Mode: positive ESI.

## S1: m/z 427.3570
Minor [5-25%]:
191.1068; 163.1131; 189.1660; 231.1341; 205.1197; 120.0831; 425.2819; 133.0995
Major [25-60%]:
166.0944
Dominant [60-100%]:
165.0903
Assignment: Composition C29H47O2+; not identified further. RT 12.2 min.
Assigned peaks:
163.1131 C11H15O+
165.0903 C10H13O2+
191.1068 C12H15O2+

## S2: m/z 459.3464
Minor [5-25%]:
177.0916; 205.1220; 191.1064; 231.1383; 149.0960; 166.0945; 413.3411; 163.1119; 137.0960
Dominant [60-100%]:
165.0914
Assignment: Composition C29H47O4+; not identified further. Likely class: Prenol lipids. RT 12.7 min.
Assigned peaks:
137.0960 C9H13O+
149.0960 C10H13O+
163.1119 C11H15O+
165.0914 C10H13O2+
177.0916 C11H13O2+
191.1064 C12H15O2+
205.1220 C13H17O2+
231.1383 C15H19O2+
413.3411 C28H45O2+

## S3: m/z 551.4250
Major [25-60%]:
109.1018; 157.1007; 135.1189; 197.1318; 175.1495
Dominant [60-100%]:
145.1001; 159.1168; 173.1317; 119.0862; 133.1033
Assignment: Composition C40H55O+; not identified further. Likely class: Prenol lipids. RT 13.5 min.
Assigned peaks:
109.1018 C8H13+
119.0862 C9H11+
145.1001 C11H13+
157.1007 C12H13+
159.1168 C12H15+
173.1317 C13H17+
175.1495 C13H19+
197.1318 C15H17+

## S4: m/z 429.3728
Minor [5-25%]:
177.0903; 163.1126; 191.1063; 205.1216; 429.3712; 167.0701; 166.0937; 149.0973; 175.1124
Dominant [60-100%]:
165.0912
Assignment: Composition C29H49O2+; not identified further. Likely class: Prenol lipids. RT 14.4 min.
Possible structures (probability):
Cc1c(C)c2c(c(C)c1O)C=CC(C)(CCCC(C)CCCC(C)CCCC(C)C)O2 as [M+H]+ (0.12)
Tocopherylquinone, CC1=C(C)C(=O)C(CCC(C)(O)CCCC(C)CCCC(C)CCCC(C)C)=C(C)C1=O as [M+H-H2O]+ (0.09)
Cc1c(C)c2c(c(C)c1O)CCC(C)(CCCC(C)CCCC(C)CCCC(C)(C)O)O2 as [M+H-H2O]+ (0.04)
13-hydroxy-alpha-tocopherol, Cc1c(C)c2c(c(C)c1O)CCC(C)(CCCC(C)CCCC(C)CCCC(C)CO)O2 as [M+H-H2O]+ (0.03)
other (0.72)
Assigned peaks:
149.0973 C10H13O+
163.1126 C11H15O+
165.0912 C10H13O2+
175.1124 C12H15O+
177.0903 C11H13O2+
191.1063 C12H15O2+
205.1216 C13H17O2+
429.3712 C29H49O2+ (precursor)

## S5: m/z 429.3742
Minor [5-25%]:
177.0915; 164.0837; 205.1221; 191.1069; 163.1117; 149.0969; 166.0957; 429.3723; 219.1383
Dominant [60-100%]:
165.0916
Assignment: C29H49O2+; most likely C29H48O2 as [M+H]+. No structure assigned. Likely class: Prenol lipids. RT 14.9 min.
Possible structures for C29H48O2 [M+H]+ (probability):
C=C(C)CCCC(C)CCCC(C)CCCC1(C)CCc2c(C)c(O)c(C)c(C)c2O1 (0.30)
C=C(C)C(CCC(C)CCCC(C)C)CCC1(C)CCc2c(C)c(O)c(C)c(C)c2O1 (0.03)
other (0.67)
Assigned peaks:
149.0969 C10H13O+
163.1117 C11H15O+
164.0837 C10H12O2+•
165.0916 C10H13O2+
177.0915 C11H13O2+
191.1069 C12H15O2+
205.1221 C13H17O2+
219.1383 C14H19O2+
429.3723 C29H49O2+ (precursor)

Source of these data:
Organism or sample type: Homo sapiens
Acquired on: maXis
Study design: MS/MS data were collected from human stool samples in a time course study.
Method: maXis instrument, MS/MS
Material: stool
Project: Human Stool Study from Human Stool
Accession: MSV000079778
